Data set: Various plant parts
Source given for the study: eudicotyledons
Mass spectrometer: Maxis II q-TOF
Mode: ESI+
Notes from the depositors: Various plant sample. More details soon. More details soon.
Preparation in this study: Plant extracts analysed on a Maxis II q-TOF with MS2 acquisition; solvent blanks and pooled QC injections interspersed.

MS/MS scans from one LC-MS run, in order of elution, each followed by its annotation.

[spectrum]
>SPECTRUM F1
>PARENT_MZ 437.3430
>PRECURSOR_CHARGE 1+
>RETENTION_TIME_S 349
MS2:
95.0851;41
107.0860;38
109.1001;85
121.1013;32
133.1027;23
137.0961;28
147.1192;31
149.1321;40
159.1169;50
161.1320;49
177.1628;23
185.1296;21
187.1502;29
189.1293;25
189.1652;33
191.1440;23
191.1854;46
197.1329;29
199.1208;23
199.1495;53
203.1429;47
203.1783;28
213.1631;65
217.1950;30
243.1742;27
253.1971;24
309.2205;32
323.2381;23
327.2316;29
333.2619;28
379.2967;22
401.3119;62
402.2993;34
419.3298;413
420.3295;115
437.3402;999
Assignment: Tentative composition C30H45O2+. (p = 0.87).
Peak formulas, by exact mass: m/z 95.0851 C7H11+; m/z 107.0860 C8H11+; m/z 137.0961 C9H13O+; m/z 189.1293 C13H17O+; m/z 189.1652 C14H21+; m/z 191.1440 C13H19O+; m/z 197.1329 C15H17+; m/z 199.1495 C15H19+; m/z 203.1429 C14H19O+; m/z 217.1950 C16H25+; m/z 243.1742 C17H23O+; m/z 253.1971 C19H25+; m/z 309.2205 C22H29O+; m/z 323.2381 C23H31O+; m/z 327.2316 C22H31O2+; m/z 419.3298 C30H43O+; m/z 437.3402 C30H45O2+ precursor

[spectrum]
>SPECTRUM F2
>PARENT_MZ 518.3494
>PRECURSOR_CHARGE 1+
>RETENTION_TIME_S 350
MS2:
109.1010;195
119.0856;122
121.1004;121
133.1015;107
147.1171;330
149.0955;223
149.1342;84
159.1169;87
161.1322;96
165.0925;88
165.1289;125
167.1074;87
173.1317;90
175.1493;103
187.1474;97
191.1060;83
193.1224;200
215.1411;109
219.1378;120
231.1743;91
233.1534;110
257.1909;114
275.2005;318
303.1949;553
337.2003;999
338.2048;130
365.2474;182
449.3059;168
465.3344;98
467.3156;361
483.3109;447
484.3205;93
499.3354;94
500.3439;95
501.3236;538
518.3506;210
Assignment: C30H48NO6+; most likely C30H44O6 as [M+NH4]+. No structure assigned. (p = 0.97).
Peak formulas, by exact mass: m/z 109.1010 C8H13+; m/z 119.0856 C9H11+; m/z 165.0925 C10H13O2+; m/z 165.1289 C11H17O+; m/z 167.1074 C10H15O2+; m/z 193.1224 C12H17O2+; m/z 219.1378 C14H19O2+; m/z 231.1743 C16H23O+; m/z 233.1534 C15H21O2+; m/z 257.1909 C18H25O+; m/z 275.2005 C18H27O2+; m/z 303.1949 C19H27O3+; m/z 337.2003 C19H29O5+; m/z 483.3109 C30H43O5+; m/z 501.3236 C30H45O6+; m/z 518.3506 C30H48NO6+ precursor

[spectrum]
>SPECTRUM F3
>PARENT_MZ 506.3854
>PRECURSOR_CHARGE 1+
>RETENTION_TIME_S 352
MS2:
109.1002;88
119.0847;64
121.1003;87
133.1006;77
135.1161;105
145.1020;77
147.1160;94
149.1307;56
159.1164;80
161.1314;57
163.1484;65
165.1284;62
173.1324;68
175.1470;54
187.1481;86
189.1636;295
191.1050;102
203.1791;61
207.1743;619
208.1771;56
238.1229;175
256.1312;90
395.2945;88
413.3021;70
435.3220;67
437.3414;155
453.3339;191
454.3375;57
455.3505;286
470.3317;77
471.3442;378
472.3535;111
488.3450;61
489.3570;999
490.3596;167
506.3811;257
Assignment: C30H52NO5+; most likely C30H48O5 as [M+NH4]+. No structure assigned. (p = 0.95).
Peak formulas, by exact mass: m/z 145.1020 C11H13+; m/z 165.1284 C11H17O+; m/z 173.1324 C13H17+; m/z 187.1481 C14H19+; m/z 189.1636 C14H21+; m/z 203.1791 C15H23+; m/z 207.1743 C14H23O+; m/z 238.1229 C16H16NO+; m/z 395.2945 C27H39O2+; m/z 472.3535 C30H48O4+•; m/z 489.3570 C30H49O5+; m/z 506.3811 C30H52NO5+ precursor
